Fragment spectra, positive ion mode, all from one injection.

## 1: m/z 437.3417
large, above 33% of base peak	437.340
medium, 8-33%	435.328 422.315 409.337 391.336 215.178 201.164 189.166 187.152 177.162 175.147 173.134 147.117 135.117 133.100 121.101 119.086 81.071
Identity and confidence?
Assigned ions: 391.336 C29H43+, 215.178 C16H23+. The ion is C30H45O2+. (p = 0.98). Eluted at 7.3 min.

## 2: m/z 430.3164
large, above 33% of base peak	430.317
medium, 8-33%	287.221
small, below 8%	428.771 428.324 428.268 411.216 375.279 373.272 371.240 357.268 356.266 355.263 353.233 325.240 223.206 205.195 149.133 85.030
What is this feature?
Fragments: 287.221 C16H31O4+, 85.030 C4H5O2+. Lipid: CAR 16:1;O2 (C23H43NO6, [M+H]+). Only the carbons, unsaturation and extra oxygens of the chain are known. Eluted at 5.3 min.

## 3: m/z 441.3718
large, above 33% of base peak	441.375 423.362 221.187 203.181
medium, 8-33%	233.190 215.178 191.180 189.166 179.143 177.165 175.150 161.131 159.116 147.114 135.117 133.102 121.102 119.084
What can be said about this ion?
Assigned ions: 423.362 C30H47O+, 233.190 C16H25O+, 203.181 C15H23+, 177.165 C13H21+. The ion is C30H49O2+. (p = 0.99). Eluted at 5.9 min.

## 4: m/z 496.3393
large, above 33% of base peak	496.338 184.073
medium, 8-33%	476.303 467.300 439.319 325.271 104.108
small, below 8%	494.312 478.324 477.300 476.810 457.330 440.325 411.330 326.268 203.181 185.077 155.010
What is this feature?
Peaks explained: 439.319 C22H48O6P+, 184.073 C5H15NO4P+. Level 3: LPC 16:0 | C24H50NO7P | [M+H]+. Eluted at 7.3 min.

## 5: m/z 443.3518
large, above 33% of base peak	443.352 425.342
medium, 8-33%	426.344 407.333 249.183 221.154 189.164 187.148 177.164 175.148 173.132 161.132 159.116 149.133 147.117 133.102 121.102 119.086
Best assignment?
Main product ions: 425.342 C29H45O2+, 149.133 C11H17+. Level 3: related to the [M+H-H2O]+ ion of Hyodeoxycholic acid, CC(CCC(=O)O)C1CCC2C3CC(O)C4CC(O)CCC4(C)C3CCC12C, with +C5H8 (+68.0626 Da). Ion formula C29H47O3+. The scaffold is a hypothesis. Eluted at 7.3 min.

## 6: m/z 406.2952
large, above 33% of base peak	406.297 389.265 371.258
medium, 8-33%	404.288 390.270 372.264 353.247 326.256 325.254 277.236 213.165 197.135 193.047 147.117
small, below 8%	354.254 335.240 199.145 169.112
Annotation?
Fragments: 371.258 C24H35O3+, 353.247 C24H33O2+, 325.254 C23H33O+. Ion C24H40NO4+, likely [M+NH4]+ of C24H36O4; structure open. (p = 0.94). Eluted at 6.0 min.
Chance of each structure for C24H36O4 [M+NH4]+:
  3,12-Diketocholanic acid, CC(CCC(=O)O)C1CCC2C3CCC4CC(=O)CCC4(C)C3CC(=O)C12C (0.40)
  3,7-Diketocholanic acid, CC(CCC(=O)O)C1CCC2C3C(=O)CC4CC(=O)CCC4(C)C3CCC12C (0.03)
  other (0.57)

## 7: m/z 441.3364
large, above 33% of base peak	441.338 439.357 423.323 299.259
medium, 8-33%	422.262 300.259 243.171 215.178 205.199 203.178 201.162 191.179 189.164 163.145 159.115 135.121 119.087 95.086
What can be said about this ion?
Peaks explained: 423.323 C29H43O2+, 299.259 C18H35O3+. The ion is C29H45O3+. (p = 0.99). Eluted at 6.7 min.

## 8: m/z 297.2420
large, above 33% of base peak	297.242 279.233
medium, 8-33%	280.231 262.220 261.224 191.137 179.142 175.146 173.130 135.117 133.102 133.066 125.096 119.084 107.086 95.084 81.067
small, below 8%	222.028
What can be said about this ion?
Assigned ions: 279.233 C18H31O2+, 179.142 C12H19O+, 135.117 C10H15+, 133.066 C9H9O+. The ion is C18H33O3+. (p = 0.99). Eluted at 5.8 min.

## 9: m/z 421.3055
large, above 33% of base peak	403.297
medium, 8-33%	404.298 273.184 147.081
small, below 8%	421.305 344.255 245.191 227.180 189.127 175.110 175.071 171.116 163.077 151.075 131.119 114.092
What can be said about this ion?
Assigned ions: 403.297 C24H39N2O3+, 273.184 C18H25O2+. The ion is C24H41N2O4+. (p = 0.95). Eluted at 5.9 min.

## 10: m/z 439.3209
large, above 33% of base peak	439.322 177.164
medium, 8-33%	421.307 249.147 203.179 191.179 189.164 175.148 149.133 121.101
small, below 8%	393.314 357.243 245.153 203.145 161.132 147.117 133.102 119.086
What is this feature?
Fragment formulas: 189.164 C14H21+, 177.164 C13H21+. The ion is C29H43O3+. (p = 1.00). Eluted at 7.2 min.

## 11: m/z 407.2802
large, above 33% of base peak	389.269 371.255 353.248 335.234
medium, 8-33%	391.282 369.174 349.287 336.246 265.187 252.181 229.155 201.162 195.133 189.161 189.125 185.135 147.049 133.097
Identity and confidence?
Assigned ions: 389.269 C24H37O4+, 371.255 C24H35O3+, 353.248 C24H33O2+. The ion is C24H39O5+. Likely class: Steroids and steroid derivatives. (p = 1.00). Eluted at 5.7 min.

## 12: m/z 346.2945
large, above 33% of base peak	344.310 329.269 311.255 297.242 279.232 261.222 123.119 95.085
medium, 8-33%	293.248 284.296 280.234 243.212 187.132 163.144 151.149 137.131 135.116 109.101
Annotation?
Assigned ions: 329.269 C19H37O4+, 297.242 C18H33O3+, 279.232 C18H31O2+, 261.222 C18H29O+. The ion is C19H40NO4+. (p = 0.99). Eluted at 7.1 min.

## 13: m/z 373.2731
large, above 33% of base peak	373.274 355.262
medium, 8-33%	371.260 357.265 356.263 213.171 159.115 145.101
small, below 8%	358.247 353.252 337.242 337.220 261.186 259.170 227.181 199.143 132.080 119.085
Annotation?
Fragments: 355.262 C24H35O2+, 261.186 C17H25O2+, 259.170 C17H23O2+, 227.181 C17H23+, 145.101 C11H13+, 119.085 C9H11+. The ion is C24H37O3+. (p = 0.98). Eluted at 5.4 min.

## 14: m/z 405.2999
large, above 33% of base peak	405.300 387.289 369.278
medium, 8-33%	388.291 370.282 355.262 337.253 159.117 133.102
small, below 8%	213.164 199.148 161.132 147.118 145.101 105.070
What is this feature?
Fragment formulas: 387.289 C25H39O3+, 369.278 C25H37O2+, 355.262 C24H35O2+, 337.253 C24H33O+, 159.117 C12H15+, 133.102 C10H13+. Ion C25H41O4+, likely [M+H]+ of C25H40O4; structure open. (p = 0.95). Eluted at 6.1 min.

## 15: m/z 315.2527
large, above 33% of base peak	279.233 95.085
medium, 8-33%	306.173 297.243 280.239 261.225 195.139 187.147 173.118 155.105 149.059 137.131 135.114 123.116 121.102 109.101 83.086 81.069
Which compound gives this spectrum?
Peaks explained: 297.243 C18H33O3+, 279.233 C18H31O2+, 95.085 C7H11+. The ion is C18H35O4+. (p = 1.00). Eluted at 5.8 min.

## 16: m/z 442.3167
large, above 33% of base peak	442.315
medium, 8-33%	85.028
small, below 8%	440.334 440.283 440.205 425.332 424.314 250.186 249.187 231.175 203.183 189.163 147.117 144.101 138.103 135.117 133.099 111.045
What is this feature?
Assigned ions: 249.187 C16H25O2+, 144.101 C7H14NO2+, 135.117 C10H15+, 85.028 C4H5O2+. Fragments are those of a acylcarnitine. Mass fits CAR 17:2;O2, C24H43NO6, as [M+H]+. Eluted at 5.8 min.

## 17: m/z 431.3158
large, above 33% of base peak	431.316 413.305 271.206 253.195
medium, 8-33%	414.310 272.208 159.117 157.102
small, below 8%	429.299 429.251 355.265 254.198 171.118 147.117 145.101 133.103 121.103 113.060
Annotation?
Assigned ions: 413.305 C27H41O3+, 271.206 C19H27O+, 253.195 C19H25+, 157.102 C12H13+. Ion C27H43O4+, likely [M+H]+ of C27H42O4; structure open. (p = 0.97). Eluted at 7.4 min.

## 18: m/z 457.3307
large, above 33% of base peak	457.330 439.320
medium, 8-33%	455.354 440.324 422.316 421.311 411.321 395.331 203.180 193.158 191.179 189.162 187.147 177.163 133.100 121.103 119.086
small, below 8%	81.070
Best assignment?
Fragment formulas: 439.320 C29H43O3+, 177.163 C13H21+. The ion is C29H45O4+. (p = 1.00). Eluted at 6.2 min.

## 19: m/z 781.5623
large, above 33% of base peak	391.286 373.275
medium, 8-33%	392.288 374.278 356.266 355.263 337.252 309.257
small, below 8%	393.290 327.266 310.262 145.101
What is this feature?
Fragment formulas: 391.286 C24H39O4+, 373.275 C24H37O3+, 355.263 C24H35O2+. The ion is C48H77O8+. (p = 1.00). Eluted at 6.0 min.

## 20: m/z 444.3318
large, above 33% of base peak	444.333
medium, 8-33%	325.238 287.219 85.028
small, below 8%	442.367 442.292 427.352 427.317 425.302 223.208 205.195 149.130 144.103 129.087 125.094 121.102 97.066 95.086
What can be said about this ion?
Assigned ions: 325.238 C19H33O4+, 85.028 C4H5O2+. CAR 17:1;O2, C24H45NO6, [M+H]+; acylcarnitine by its class-specific fragments. Eluted at 6.2 min.

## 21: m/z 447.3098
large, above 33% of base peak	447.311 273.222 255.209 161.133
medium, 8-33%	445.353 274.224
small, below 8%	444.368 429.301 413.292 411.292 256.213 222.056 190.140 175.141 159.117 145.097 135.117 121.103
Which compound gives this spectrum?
Assigned ions: 273.222 C19H29O+, 161.133 C12H17+. Ion C27H43O5+, likely [M+H]+ of C27H42O5; structure open. (p = 0.91). Eluted at 7.2 min.
Chance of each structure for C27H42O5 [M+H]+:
  CC1COC2(OC3CC4C5CCC6CC(O)CCC6(C)C5CCC4(C)C3C2C)C(O)C1=O (0.30)
  CC1C2C(CC3C4CCC5CC(O)CCC5(C)C4CCC32C)OC12CCC(C(=O)O)CO2 (in silico) (0.04)
  other (0.66)

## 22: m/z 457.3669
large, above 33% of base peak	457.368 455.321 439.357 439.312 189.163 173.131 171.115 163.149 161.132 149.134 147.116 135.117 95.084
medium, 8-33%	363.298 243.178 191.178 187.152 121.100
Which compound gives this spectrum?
Fragments: 439.357 C30H47O2+, 149.134 C11H17+. The ion is C30H49O3+. (p = 0.99). Eluted at 5.6 min.

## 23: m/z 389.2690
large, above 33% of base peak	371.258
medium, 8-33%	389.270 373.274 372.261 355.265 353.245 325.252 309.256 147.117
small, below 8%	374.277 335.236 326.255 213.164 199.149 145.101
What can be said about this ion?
The ion is C24H37O4+. (p = 1.00). Eluted at 6.0 min.

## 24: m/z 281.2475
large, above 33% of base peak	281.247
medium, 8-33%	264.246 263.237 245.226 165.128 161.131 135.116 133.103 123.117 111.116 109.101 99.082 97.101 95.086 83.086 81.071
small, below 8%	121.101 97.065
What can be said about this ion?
Assigned ions: 263.237 C18H31O+, 83.086 C6H11+. The ion is C18H33O2+. (p = 1.00). Eluted at 7.4 min.

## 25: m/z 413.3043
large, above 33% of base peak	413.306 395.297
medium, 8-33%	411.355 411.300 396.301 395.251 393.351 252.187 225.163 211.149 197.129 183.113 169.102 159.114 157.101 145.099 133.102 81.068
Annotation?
Fragments: 395.297 C27H39O2+, 225.163 C17H21+, 211.149 C16H19+, 169.102 C13H13+, 157.101 C12H13+, 133.102 C10H13+. The ion is C27H41O3+. Likely class: Steroids and steroid derivatives. (p = 0.99). Eluted at 5.7 min.
Chance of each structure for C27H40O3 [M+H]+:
  Calcipotriol, C=C1C(=CC=C2CCCC3(C)C2CCC3C(C)C=CC(O)C2CC2)CC(O)CC1O (0.24)
  other (0.76)

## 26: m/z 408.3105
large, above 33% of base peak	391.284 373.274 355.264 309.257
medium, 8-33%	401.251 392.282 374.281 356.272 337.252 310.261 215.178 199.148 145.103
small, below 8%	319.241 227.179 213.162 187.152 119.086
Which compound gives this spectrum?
Neutral losses: H3N (ammonia) to 391.284. [M+NH4]+ of C24H38O4. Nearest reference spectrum 12-Ketolithocholic acid, C12CC(=O)C3(C)C(C(C)CCC(=O)O)CCC3C1CCC1CC(O)CCC12C; the fit is partial, so an isomer is as likely. Eluted at 5.9 min.

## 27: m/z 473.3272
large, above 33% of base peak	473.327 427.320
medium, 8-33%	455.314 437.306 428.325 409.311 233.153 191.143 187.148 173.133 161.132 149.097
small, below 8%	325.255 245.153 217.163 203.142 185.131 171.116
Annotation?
Fragments: 455.314 C29H43O4+, 427.320 C28H43O3+, 409.311 C28H41O2+. The ion is C29H45O5+. (p = 1.00). Eluted at 5.7 min.

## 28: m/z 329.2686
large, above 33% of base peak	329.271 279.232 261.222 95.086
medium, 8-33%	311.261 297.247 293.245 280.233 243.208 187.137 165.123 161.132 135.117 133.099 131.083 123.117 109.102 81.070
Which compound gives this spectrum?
Assigned ions: 293.245 C19H33O2+, 279.232 C18H31O2+, 261.222 C18H29O+, 123.117 C9H15+, 95.086 C7H11+, 81.070 C6H9+. The ion is C19H37O4+. (p = 1.00). Eluted at 7.1 min.

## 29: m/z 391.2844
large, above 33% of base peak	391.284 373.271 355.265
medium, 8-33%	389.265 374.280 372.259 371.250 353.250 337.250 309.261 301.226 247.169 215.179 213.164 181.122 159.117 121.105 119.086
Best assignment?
The ion is C24H39O4+. Likely class: Steroids and steroid derivatives. (p = 0.99). Eluted at 5.7 min.

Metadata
Organism: Mus musculus
Mass spectrometer: Bruker impact HD (Q-TOF)
Preparation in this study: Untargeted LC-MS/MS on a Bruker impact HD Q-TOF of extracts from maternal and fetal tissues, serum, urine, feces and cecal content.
Material: cecum
Time: embryonic day 17.5
Dataset: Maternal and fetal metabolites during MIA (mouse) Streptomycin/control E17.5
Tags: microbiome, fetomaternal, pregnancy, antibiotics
